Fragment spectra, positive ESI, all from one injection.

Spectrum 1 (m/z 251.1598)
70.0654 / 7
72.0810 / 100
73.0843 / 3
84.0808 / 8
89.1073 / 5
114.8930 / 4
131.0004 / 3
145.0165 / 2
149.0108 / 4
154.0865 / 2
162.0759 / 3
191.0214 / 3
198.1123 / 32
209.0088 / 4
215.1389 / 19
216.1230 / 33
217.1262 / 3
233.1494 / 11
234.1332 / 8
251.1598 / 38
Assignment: Ion C10H23N2O5+, likely [M+H]+ of C10H22N2O5; structure open. Likely class: Organooxygen compounds. RT = 0.2 min.
Structure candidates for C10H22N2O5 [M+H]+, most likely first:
  NCCCCNCC(=O)C(O)C(O)C(O)CO (in silico), p=5%
  NCCCCNC1C(O)OC(CO)C(O)C1O (in silico), p=4%
  NCCCCNCC1(O)OC(CO)C(O)C1O (in silico), p=4%
  NCCCCNC(C=O)C(O)C(O)C(O)CO (in silico), p=3%
  other, p=84%
Peak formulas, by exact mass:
  70.0654 = C4H8N+
  72.0810 = C4H10N+
  84.0808 = C5H10N+
  89.1073 = C4H13N2+
  198.1123 = C10H16NO3+ (2 H2O + NH3 lost)
  215.1389 = C10H19N2O3+ (2 H2O lost)
  216.1230 = C10H18NO4+ (H2O + NH3 lost)
  233.1494 = C10H21N2O4+ (H2O lost)
  234.1332 = C10H20NO5+ (NH3 lost)
  251.1598 = precursor

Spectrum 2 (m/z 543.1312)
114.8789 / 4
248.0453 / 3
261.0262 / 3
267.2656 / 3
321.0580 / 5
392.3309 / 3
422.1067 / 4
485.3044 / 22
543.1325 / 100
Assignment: Unassigned. RT = 0.3 min

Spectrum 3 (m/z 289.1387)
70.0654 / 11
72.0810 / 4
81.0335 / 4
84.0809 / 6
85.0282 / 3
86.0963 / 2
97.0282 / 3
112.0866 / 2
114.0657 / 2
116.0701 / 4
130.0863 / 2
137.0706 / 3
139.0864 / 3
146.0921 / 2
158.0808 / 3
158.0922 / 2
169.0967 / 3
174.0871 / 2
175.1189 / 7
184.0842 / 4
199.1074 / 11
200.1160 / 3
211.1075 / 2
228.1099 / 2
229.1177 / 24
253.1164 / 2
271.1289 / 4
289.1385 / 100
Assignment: Ion formula probably C12H21N2O6+. RT = 0.3 min.
Peak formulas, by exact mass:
  70.0654 = C4H8N+
  72.0810 = C4H10N+
  81.0335 = C5H5O+
  84.0809 = C5H10N+
  85.0282 = C4H5O2+
  86.0963 = C5H12N+
  97.0282 = C5H5O2+
  116.0701 = C5H10NO2+
  130.0863 = C6H12NO2+
  137.0706 = C7H9N2O+
  139.0864 = C7H11N2O+
  158.0808 = C7H12NO3+
  169.0967 = C8H13N2O2+
  184.0842 = C8H12N2O3+•
  199.1074 = C9H15N2O3+ (C3H6O3 lost)
  211.1075 = C10H15N2O3+ (C2H6O3 lost)
  228.1099 = C10H16N2O4+•
  229.1177 = C10H17N2O4+ (C2H4O2 lost)
  271.1289 = C12H19N2O5+ (H2O lost)
  289.1385 = precursor

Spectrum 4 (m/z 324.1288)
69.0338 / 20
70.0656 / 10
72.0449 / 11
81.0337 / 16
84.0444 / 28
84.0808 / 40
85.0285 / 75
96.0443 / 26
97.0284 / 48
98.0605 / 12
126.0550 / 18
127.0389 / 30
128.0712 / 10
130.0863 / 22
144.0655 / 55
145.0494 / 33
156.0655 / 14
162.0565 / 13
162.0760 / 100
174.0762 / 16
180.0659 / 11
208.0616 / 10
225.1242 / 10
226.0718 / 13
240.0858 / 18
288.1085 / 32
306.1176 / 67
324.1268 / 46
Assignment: Composition C12H22NO9+; not identified further. RT = 0.3 min.
Peak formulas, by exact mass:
  69.0338 = C4H5O+
  70.0656 = C4H8N+
  72.0449 = C3H6NO+
  81.0337 = C5H5O+
  84.0444 = C4H6NO+
  84.0808 = C5H10N+
  85.0285 = C4H5O2+
  96.0443 = C5H6NO+
  97.0284 = C5H5O2+
  98.0605 = C5H8NO+
  126.0550 = C6H8NO2+
  127.0389 = C6H7O3+
  128.0712 = C6H10NO2+
  130.0863 = C6H12NO2+
  144.0655 = C6H10NO3+
  145.0494 = C6H9O4+
  156.0655 = C7H10NO3+
  162.0760 = C6H12NO4+
  174.0762 = C7H12NO4+
  180.0659 = C9H10NO3+
  226.0718 = C10H12NO5+ (C2H10O4 lost)
  240.0858 = C11H14NO5+ (CH8O4 lost)
  288.1085 = C12H18NO7+ (2 H2O lost)
  306.1176 = C12H20NO8+ (H2O lost)
  324.1268 = precursor

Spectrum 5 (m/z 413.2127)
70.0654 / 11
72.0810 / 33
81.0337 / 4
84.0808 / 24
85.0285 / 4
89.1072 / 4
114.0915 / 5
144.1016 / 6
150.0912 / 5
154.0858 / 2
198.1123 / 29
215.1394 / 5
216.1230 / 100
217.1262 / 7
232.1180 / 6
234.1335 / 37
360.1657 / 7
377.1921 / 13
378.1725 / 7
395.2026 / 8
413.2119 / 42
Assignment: Ion C16H33N2O10+, likely [M+H]+ of C16H32N2O10; structure open. Likely class: Organooxygen compounds. RT = 0.3 min.
Peak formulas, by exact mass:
  70.0654 = C4H8N+
  72.0810 = C4H10N+
  81.0337 = C5H5O+
  84.0808 = C5H10N+
  89.1072 = C4H13N2+
  114.0915 = C6H12NO+
  144.1016 = C7H14NO2+
  150.0912 = C9H12NO+
  198.1123 = C10H16NO3+
  215.1394 = C10H19N2O3+
  216.1230 = C10H18NO4+
  232.1180 = C10H18NO5+
  234.1335 = C10H20NO5+
  360.1657 = C16H26NO8+ (2 H2O + NH3 lost)
  377.1921 = C16H29N2O8+ (2 H2O lost)
  395.2026 = C16H31N2O9+ (H2O lost)
  413.2119 = precursor

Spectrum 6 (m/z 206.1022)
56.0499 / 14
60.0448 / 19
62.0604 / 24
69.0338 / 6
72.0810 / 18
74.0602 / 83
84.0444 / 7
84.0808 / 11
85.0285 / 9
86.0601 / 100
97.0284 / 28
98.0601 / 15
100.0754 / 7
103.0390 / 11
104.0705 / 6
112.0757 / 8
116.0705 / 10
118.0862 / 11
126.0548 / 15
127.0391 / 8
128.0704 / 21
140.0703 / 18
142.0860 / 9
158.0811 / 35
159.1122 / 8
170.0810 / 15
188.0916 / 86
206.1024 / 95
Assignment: Composition C8H16NO5+; not identified further. Likely class: Organooxygen compounds. RT = 0.4 min.
Peak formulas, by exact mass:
  56.0499 = C3H6N+
  60.0448 = C2H6NO+
  62.0604 = C2H8NO+
  69.0338 = C4H5O+
  72.0810 = C4H10N+
  74.0602 = C3H8NO+
  84.0444 = C4H6NO+
  84.0808 = C5H10N+
  85.0285 = C4H5O2+
  86.0601 = C4H8NO+
  97.0284 = C5H5O2+
  98.0601 = C5H8NO+
  100.0754 = C5H10NO+
  103.0390 = C4H7O3+
  104.0705 = C4H10NO2+
  112.0757 = C6H10NO+ (C2H6O4 lost)
  116.0705 = C5H10NO2+ (C3H6O3 lost)
  118.0862 = C5H12NO2+ (C3H4O3 lost)
  126.0548 = C6H8NO2+ (C2H8O3 lost)
  127.0391 = C6H7O3+ (C2H9NO2 lost)
  128.0704 = C6H10NO2+ (C2H6O3 lost)
  140.0703 = C7H10NO2+ (CH6O3 lost)
  142.0860 = C7H12NO2+ (CH2O2 + H2O lost)
  158.0811 = C7H12NO3+ (CH4O2 lost)
  170.0810 = C8H12NO3+ (2 H2O lost)
  188.0916 = C8H14NO4+ (H2O lost)
  206.1024 = precursor

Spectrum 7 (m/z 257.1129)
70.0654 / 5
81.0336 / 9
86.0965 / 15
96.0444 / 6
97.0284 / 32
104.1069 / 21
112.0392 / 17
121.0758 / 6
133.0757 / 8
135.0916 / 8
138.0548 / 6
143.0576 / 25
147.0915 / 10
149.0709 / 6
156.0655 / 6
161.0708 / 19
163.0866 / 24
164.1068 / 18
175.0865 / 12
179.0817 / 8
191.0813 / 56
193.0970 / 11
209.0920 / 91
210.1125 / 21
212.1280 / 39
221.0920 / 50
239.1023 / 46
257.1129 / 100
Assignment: Ion C11H17N2O5+, likely [M+H]+ of C11H16N2O5; structure open. RT = 0.4 min.
Structure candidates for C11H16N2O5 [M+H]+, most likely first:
  6-(hydroxymethyl)-3-(pyridin-2-ylamino)oxane-2,4,5-triol, OCC1OC(O)C(Nc2ccccn2)C(O)C1O, p=9%
  2-(hydroxymethyl)-6-(pyrimidin-2-ylmethyl)oxane-3,4,5-triol, OCC1OC(Cc2ncccn2)C(O)C(O)C1O, p=3%
  other, p=88%
Peak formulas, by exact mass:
  70.0654 = C4H8N+
  81.0336 = C5H5O+
  86.0965 = C5H12N+
  96.0444 = C5H6NO+
  97.0284 = C5H5O2+
  104.1069 = C5H14NO+
  112.0392 = C5H6NO2+
  121.0758 = C7H9N2+
  133.0757 = C8H9N2+
  135.0916 = C8H11N2+
  138.0548 = C7H8NO2+
  147.0915 = C9H11N2+
  149.0709 = C8H9N2O+
  156.0655 = C7H10NO3+
  161.0708 = C9H9N2O+ (C2H8O4 lost)
  163.0866 = C9H11N2O+ (C2H6O4 lost)
  164.1068 = C10H14NO+ (CH3NO4 lost)
  175.0865 = C10H11N2O+ (CH6O4 lost)
  179.0817 = C9H11N2O2+ (C2H6O3 lost)
  191.0813 = C10H11N2O2+ (CH6O3 lost)
  193.0970 = C10H13N2O2+ (CH2O2 + H2O lost)
  209.0920 = C10H13N2O3+ (CH4O2 lost)
  221.0920 = C11H13N2O3+ (2 H2O lost)
  239.1023 = C11H15N2O4+ (H2O lost)
  257.1129 = precursor

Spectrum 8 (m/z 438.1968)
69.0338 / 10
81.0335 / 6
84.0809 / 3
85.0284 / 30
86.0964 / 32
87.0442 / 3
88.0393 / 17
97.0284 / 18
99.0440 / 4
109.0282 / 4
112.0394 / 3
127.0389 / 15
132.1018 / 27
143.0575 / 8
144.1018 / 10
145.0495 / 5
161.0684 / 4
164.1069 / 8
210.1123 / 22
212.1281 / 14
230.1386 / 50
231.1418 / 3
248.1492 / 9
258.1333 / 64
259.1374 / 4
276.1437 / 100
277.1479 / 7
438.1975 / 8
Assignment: Composition C18H32NO11+; not identified further. RT = 0.4 min.
Peak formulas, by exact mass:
  69.0338 = C4H5O+
  81.0335 = C5H5O+
  85.0284 = C4H5O2+
  86.0964 = C5H12N+
  88.0393 = C3H6NO2+
  97.0284 = C5H5O2+
  109.0282 = C6H5O2+
  127.0389 = C6H7O3+
  132.1018 = C6H14NO2+
  144.1018 = C7H14NO2+
  145.0495 = C6H9O4+
  164.1069 = C10H14NO+
  210.1123 = C11H16NO3+
  212.1281 = C11H18NO3+
  230.1386 = C11H20NO4+
  248.1492 = C11H22NO5+
  258.1333 = C12H20NO5+
  276.1437 = C12H22NO6+
  438.1975 = precursor

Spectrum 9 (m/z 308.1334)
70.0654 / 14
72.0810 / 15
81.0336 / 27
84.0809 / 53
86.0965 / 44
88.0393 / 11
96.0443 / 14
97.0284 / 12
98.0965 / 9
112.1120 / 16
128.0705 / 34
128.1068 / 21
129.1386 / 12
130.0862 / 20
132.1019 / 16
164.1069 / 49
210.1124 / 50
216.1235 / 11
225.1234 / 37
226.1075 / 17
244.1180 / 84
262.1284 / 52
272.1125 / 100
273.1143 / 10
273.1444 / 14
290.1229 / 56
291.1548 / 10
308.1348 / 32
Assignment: Ion C12H22NO8+, likely [M+H]+ of C12H21NO8; structure open. Likely class: Carboxylic acids and derivatives. RT = 0.4 min.
Peak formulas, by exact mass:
  70.0654 = C4H8N+
  72.0810 = C4H10N+
  81.0336 = C5H5O+
  84.0809 = C5H10N+
  86.0965 = C5H12N+
  88.0393 = C3H6NO2+
  96.0443 = C5H6NO+
  97.0284 = C5H5O2+
  98.0965 = C6H12N+
  112.1120 = C7H14N+
  128.0705 = C6H10NO2+
  128.1068 = C7H14NO+
  130.0862 = C6H12NO2+
  132.1019 = C6H14NO2+
  164.1069 = C10H14NO+
  210.1124 = C11H16NO3+ (CH6O5 lost)
  216.1235 = C10H18NO4+ (C2H4O4 lost)
  226.1075 = C11H16NO4+ (CH6O4 lost)
  244.1180 = C11H18NO5+ (CH2O2 + H2O lost)
  262.1284 = C11H20NO6+ (CH2O2 lost)
  272.1125 = C12H18NO6+ (2 H2O lost)
  290.1229 = C12H20NO7+ (H2O lost)
  308.1348 = precursor

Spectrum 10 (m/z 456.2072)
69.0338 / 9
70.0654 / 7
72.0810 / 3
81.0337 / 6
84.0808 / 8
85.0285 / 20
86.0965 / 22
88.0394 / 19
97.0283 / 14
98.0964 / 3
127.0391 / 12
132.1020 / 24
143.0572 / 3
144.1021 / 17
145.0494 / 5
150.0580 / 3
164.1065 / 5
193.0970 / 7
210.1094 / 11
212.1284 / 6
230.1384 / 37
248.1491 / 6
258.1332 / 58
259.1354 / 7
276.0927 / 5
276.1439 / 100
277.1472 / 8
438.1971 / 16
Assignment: Composition C18H34NO12+; not identified further. RT = 0.4 min.
Peak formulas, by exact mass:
  69.0338 = C4H5O+
  70.0654 = C4H8N+
  81.0337 = C5H5O+
  84.0808 = C5H10N+
  85.0285 = C4H5O2+
  86.0965 = C5H12N+
  88.0394 = C3H6NO2+
  97.0283 = C5H5O2+
  127.0391 = C6H7O3+
  132.1020 = C6H14NO2+
  144.1021 = C7H14NO2+
  145.0494 = C6H9O4+
  164.1065 = C10H14NO+
  212.1284 = C11H18NO3+
  230.1384 = C11H20NO4+
  248.1491 = C11H22NO5+
  258.1332 = C12H20NO5+
  276.0927 = C7H18NO10+
  276.1439 = C12H22NO6+
  438.1971 = C18H32NO11+ (H2O lost)

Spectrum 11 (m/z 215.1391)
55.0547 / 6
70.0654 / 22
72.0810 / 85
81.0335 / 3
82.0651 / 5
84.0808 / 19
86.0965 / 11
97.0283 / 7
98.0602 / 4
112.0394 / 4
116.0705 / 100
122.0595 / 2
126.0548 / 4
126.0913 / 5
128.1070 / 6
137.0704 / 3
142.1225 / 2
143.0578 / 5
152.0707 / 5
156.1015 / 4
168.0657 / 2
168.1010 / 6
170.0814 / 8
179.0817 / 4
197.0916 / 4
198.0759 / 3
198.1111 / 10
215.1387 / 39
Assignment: Tentative: Valylproline (C10H18N2O3, [M+H]+), CC(C)C(N)C(=O)N1CCCC1C(=O)O, or a close isomer. (Organic acids and derivatives / Carboxylic acids and derivatives). RT = 0.4 min.
Peak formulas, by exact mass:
  55.0547 = C4H7+
  70.0654 = C4H8N+
  72.0810 = C4H10N+
  84.0808 = C5H10N+
  86.0965 = C5H12N+
  116.0705 = C5H10NO2+ (C5H9NO lost)
  152.0707 = C8H10NO2+ (C2H9NO lost)
  170.0814 = C8H12NO3+ (C2H7N lost)
  215.1387 = precursor

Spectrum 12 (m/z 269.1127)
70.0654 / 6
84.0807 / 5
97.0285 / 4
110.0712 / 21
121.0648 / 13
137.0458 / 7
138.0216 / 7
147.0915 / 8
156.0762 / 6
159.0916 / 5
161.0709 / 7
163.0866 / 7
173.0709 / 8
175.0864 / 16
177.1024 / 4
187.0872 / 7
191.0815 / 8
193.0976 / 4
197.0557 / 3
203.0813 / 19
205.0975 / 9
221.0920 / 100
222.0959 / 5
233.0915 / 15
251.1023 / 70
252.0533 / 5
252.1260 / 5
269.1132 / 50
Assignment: Composition C12H17N2O5+; not identified further. RT = 0.4 min.
Peak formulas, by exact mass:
  70.0654 = C4H8N+
  84.0807 = C5H10N+
  97.0285 = C5H5O2+
  121.0648 = C8H9O+
  147.0915 = C9H11N2+
  159.0916 = C10H11N2+
  161.0709 = C9H9N2O+
  163.0866 = C9H11N2O+
  173.0709 = C10H9N2O+ (C2H8O4 lost)
  175.0864 = C10H11N2O+ (C2H6O4 lost)
  187.0872 = C11H11N2O+ (CH6O4 lost)
  191.0815 = C10H11N2O2+ (C2H6O3 lost)
  203.0813 = C11H11N2O2+ (CH6O3 lost)
  205.0975 = C11H13N2O2+ (CH2O2 + H2O lost)
  221.0920 = C11H13N2O3+ (CH4O2 lost)
  233.0915 = C12H13N2O3+ (2 H2O lost)
  251.1023 = C12H15N2O4+ (H2O lost)
  269.1132 = precursor

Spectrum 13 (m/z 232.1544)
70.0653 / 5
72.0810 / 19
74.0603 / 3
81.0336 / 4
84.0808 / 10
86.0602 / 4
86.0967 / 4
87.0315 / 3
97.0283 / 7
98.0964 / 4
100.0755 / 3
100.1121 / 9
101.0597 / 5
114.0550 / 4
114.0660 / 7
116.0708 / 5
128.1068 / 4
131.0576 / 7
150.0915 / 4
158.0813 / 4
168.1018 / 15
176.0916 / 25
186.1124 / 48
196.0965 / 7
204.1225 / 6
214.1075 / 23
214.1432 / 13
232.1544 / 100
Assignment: Composition C11H22NO4+; not identified further. RT = 0.4 min.
Peak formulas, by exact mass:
  70.0653 = C4H8N+
  72.0810 = C4H10N+
  74.0603 = C3H8NO+
  81.0336 = C5H5O+
  84.0808 = C5H10N+
  86.0602 = C4H8NO+
  86.0967 = C5H12N+
  97.0283 = C5H5O2+
  98.0964 = C6H12N+
  100.0755 = C5H10NO+
  100.1121 = C6H14N+
  101.0597 = C5H9O2+
  114.0550 = C5H8NO2+
  116.0708 = C5H10NO2+
  128.1068 = C7H14NO+
  150.0915 = C9H12NO+ (C2H10O3 lost)
  158.0813 = C7H12NO3+ (C4H10O lost)
  168.1018 = C9H14NO2+ (C2H8O2 lost)
  176.0916 = C7H14NO4+ (C4H8 lost)
  186.1124 = C9H16NO3+ (C2H6O lost)
  204.1225 = C9H18NO4+ (C2H4 lost)
  214.1432 = C11H20NO3+ (H2O lost)
  232.1544 = precursor

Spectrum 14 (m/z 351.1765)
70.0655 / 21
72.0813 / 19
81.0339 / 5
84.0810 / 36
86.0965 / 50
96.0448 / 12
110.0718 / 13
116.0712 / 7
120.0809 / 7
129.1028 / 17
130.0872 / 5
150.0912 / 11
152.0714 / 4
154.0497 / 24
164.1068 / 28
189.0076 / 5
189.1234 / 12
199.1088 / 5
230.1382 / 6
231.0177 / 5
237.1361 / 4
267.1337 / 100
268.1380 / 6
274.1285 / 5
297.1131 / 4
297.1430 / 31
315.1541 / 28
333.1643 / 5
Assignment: Ion C14H27N2O8+, likely [M+H]+ of C14H26N2O8; structure open. Likely class: Carboxylic acids and derivatives. RT = 0.4 min.
Structure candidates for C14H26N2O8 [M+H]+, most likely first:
  CC(C)CC(NCC(=O)C(O)C(O)C(O)CO)C(=O)NCC(=O)O (in silico), p=10%
  CC(C)CC(NC(C=O)C(O)C(O)C(O)CO)C(=O)NCC(=O)O (in silico), p=3%
  other, p=87%
Peak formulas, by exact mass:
  70.0655 = C4H8N+
  72.0813 = C4H10N+
  81.0339 = C5H5O+
  84.0810 = C5H10N+
  86.0965 = C5H12N+
  96.0448 = C5H6NO+
  116.0712 = C5H10NO2+
  120.0809 = C8H10N+
  129.1028 = C6H13N2O+
  150.0912 = C9H12NO+
  152.0714 = C8H10NO2+
  154.0497 = C7H8NO3+
  164.1068 = C10H14NO+
  189.1234 = C8H17N2O3+
  230.1382 = C11H20NO4+
  267.1337 = C13H19N2O4+ (CH8O4 lost)
  274.1285 = C12H20NO6+ (C2H7NO2 lost)
  315.1541 = C14H23N2O6+ (2 H2O lost)
  333.1643 = C14H25N2O7+ (H2O lost)

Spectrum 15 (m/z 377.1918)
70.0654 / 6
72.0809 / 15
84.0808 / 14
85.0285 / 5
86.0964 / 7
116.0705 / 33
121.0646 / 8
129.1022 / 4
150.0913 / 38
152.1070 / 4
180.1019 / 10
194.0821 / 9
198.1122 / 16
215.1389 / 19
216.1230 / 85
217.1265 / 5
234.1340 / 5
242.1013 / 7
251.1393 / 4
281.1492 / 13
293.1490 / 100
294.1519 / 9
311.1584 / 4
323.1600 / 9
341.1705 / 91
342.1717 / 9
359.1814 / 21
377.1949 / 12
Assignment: Ion C16H29N2O8+, likely [M+H]+ of C16H28N2O8; structure open. Likely class: Carboxylic acids and derivatives. RT = 0.5 min.
Structure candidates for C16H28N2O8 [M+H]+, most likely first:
  CC(C)C(NCC(=O)C(O)C(O)C(O)CO)C(=O)N1CCCC1C(=O)O (in silico), p=9%
  CC(C)C(NCC1(O)OC(CO)C(O)C1O)C(=O)N1CCCC1C(=O)O (in silico), p=5%
  other, p=86%
Peak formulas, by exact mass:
  70.0654 = C4H8N+
  72.0809 = C4H10N+
  84.0808 = C5H10N+
  85.0285 = C4H5O2+
  86.0964 = C5H12N+
  116.0705 = C5H10NO2+
  121.0646 = C8H9O+
  129.1022 = C6H13N2O+
  150.0913 = C9H12NO+
  152.1070 = C9H14NO+
  180.1019 = C10H14NO2+
  194.0821 = C10H12NO3+
  198.1122 = C10H16NO3+
  215.1389 = C10H19N2O3+
  216.1230 = C10H18NO4+
  234.1340 = C10H20NO5+
  242.1013 = C11H16NO5+
  251.1393 = C13H19N2O3+
  281.1492 = C14H21N2O4+ (C2H8O4 lost)
  293.1490 = C15H21N2O4+ (CH8O4 lost)
  323.1600 = C16H23N2O5+ (3 H2O lost)
  341.1705 = C16H25N2O6+ (2 H2O lost)
  359.1814 = C16H27N2O7+ (H2O lost)
  377.1949 = precursor

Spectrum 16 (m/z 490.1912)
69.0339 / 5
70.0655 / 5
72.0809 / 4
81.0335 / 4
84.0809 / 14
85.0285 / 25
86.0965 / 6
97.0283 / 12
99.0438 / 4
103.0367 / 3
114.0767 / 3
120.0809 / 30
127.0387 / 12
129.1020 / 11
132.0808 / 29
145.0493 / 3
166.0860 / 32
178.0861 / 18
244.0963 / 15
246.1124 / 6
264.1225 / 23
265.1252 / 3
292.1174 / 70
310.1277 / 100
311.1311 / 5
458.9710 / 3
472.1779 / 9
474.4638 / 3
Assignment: Composition C21H32NO12+; not identified further. Likely class: Carboxylic acids and derivatives. RT = 0.5 min.
Peak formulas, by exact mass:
  69.0339 = C4H5O+
  70.0655 = C4H8N+
  72.0809 = C4H10N+
  81.0335 = C5H5O+
  84.0809 = C5H10N+
  85.0285 = C4H5O2+
  86.0965 = C5H12N+
  97.0283 = C5H5O2+
  99.0438 = C5H7O2+
  120.0809 = C8H10N+
  127.0387 = C6H7O3+
  132.0808 = C9H10N+
  166.0860 = C9H12NO2+
  178.0861 = C10H12NO2+
  244.0963 = C14H14NO3+
  246.1124 = C14H16NO3+
  264.1225 = C14H18NO4+
  292.1174 = C15H18NO5+
  310.1277 = C15H20NO6+

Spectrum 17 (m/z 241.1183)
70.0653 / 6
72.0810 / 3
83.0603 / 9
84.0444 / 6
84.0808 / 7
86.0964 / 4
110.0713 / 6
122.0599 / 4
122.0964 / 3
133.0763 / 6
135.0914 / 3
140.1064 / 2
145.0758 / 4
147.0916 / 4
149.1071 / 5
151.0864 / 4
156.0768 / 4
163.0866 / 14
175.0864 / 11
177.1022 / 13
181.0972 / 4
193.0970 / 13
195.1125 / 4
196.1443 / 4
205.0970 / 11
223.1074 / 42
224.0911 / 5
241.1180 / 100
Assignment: Composition C11H17N2O4+; not identified further. May be an in-source fragment. RT = 0.5 min.
Peak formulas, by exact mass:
  70.0653 = C4H8N+
  72.0810 = C4H10N+
  83.0603 = C4H7N2+
  84.0444 = C4H6NO+
  84.0808 = C5H10N+
  86.0964 = C5H12N+
  122.0599 = C7H8NO+
  122.0964 = C8H12N+
  133.0763 = C8H9N2+
  135.0914 = C8H11N2+
  140.1064 = C8H14NO+
  145.0758 = C9H9N2+ (C2H8O4 lost)
  147.0916 = C9H11N2+ (C2H6O4 lost)
  149.1071 = C9H13N2+ (C2H4O4 lost)
  151.0864 = C8H11N2O+ (C3H6O3 lost)
  163.0866 = C9H11N2O+ (C2H6O3 lost)
  175.0864 = C10H11N2O+ (CH6O3 lost)
  177.1022 = C10H13N2O+ (CH2O2 + H2O lost)
  181.0972 = C9H13N2O2+ (C2H4O2 lost)
  193.0970 = C10H13N2O2+ (CH4O2 lost)
  195.1125 = C10H15N2O2+ (CH2O2 lost)
  205.0970 = C11H13N2O2+ (2 H2O lost)
  223.1074 = C11H15N2O3+ (H2O lost)
  224.0911 = C11H14NO4+ (NH3 lost)
  241.1180 = precursor

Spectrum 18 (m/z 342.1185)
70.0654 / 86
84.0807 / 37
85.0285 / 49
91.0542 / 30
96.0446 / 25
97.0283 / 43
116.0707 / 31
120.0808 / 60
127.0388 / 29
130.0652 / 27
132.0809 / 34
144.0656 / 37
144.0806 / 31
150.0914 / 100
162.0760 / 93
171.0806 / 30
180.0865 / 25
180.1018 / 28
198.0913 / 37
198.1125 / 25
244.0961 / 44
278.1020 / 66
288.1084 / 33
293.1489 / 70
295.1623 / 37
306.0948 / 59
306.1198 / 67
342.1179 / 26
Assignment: Level 4: C15H19NO8 | [M+H]+. RT = 0.5 min.
Peak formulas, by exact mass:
  70.0654 = C4H8N+
  84.0807 = C5H10N+
  85.0285 = C4H5O2+
  91.0542 = C7H7+
  96.0446 = C5H6NO+
  97.0283 = C5H5O2+
  116.0707 = C5H10NO2+
  120.0808 = C8H10N+
  127.0388 = C6H7O3+
  130.0652 = C9H8N+
  132.0809 = C9H10N+
  144.0656 = C6H10NO3+
  144.0806 = C10H10N+
  150.0914 = C9H12NO+
  162.0760 = C6H12NO4+
  171.0806 = C12H11O+
  180.0865 = C6H14NO5+
  180.1018 = C10H14NO2+
  198.0913 = C13H12NO+
  198.1125 = C10H16NO3+
  244.0961 = C14H14NO3+ (CH6O5 lost)
  278.1020 = C14H16NO5+ (CH2O2 + H2O lost)
  288.1084 = C12H18NO7+ (C3H2O lost)
  342.1179 = precursor

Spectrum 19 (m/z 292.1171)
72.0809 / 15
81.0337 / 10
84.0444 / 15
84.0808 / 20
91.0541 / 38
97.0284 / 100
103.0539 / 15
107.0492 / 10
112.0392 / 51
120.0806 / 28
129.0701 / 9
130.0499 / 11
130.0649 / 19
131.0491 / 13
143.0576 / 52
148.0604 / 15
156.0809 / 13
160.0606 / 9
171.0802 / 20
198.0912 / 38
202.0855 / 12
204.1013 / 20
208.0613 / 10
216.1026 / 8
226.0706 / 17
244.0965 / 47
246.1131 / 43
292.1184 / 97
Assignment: Ion formula probably C15H18NO5+. RT = 0.5 min.
Peak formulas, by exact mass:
  72.0809 = C4H10N+
  81.0337 = C5H5O+
  84.0444 = C4H6NO+
  84.0808 = C5H10N+
  91.0541 = C7H7+
  97.0284 = C5H5O2+
  103.0539 = C8H7+
  107.0492 = C7H7O+
  112.0392 = C5H6NO2+
  120.0806 = C8H10N+
  129.0701 = C10H9+
  130.0499 = C5H8NO3+
  130.0649 = C9H8N+
  131.0491 = C9H7O+
  148.0604 = C5H10NO4+
  156.0809 = C11H10N+
  160.0606 = C6H10NO4+
  171.0802 = C12H11O+
  198.0912 = C13H12NO+ (C2H6O4 lost)
  202.0855 = C12H12NO2+ (C3H6O3 lost)
  204.1013 = C12H14NO2+ (C3H4O3 lost)
  216.1026 = C13H14NO2+ (C2H4O3 lost)
  226.0706 = C10H12NO5+ (C5H6 lost)
  244.0965 = C14H14NO3+ (CH4O2 lost)
  246.1131 = C14H16NO3+ (CH2O2 lost)
  292.1184 = precursor

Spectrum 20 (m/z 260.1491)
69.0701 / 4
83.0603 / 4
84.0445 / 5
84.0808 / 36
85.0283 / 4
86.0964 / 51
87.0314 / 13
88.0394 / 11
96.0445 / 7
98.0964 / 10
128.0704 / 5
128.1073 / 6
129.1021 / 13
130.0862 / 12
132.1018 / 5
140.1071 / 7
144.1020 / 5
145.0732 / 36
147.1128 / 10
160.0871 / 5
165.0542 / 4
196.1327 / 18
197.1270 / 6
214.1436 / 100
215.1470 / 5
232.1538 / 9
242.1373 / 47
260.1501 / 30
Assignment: Composition C12H22NO5+; not identified further. Likely class: Carboxylic acids and derivatives. RT = 0.5 min.
Peak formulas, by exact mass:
  69.0701 = C5H9+
  84.0445 = C4H6NO+
  84.0808 = C5H10N+
  85.0283 = C4H5O2+
  86.0964 = C5H12N+
  88.0394 = C3H6NO2+
  96.0445 = C5H6NO+
  98.0964 = C6H12N+
  128.0704 = C6H10NO2+
  128.1073 = C7H14NO+
  130.0862 = C6H12NO2+
  132.1018 = C6H14NO2+
  140.1071 = C8H14NO+
  144.1020 = C7H14NO2+
  196.1327 = C11H18NO2+ (CH2O2 + H2O lost)
  214.1436 = C11H20NO3+ (CH2O2 lost)
  232.1538 = C11H22NO4+ (CO lost)
  260.1501 = precursor

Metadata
Organism or sample type: Rattus
Mass spectrometer: Q Exactive
Study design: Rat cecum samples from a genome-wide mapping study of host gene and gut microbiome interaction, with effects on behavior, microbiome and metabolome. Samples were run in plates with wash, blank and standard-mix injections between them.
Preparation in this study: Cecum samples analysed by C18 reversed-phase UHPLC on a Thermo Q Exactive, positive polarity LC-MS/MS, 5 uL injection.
Material: cecum
Method: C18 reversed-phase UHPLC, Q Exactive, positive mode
Data set: SEED - Rat Cecum
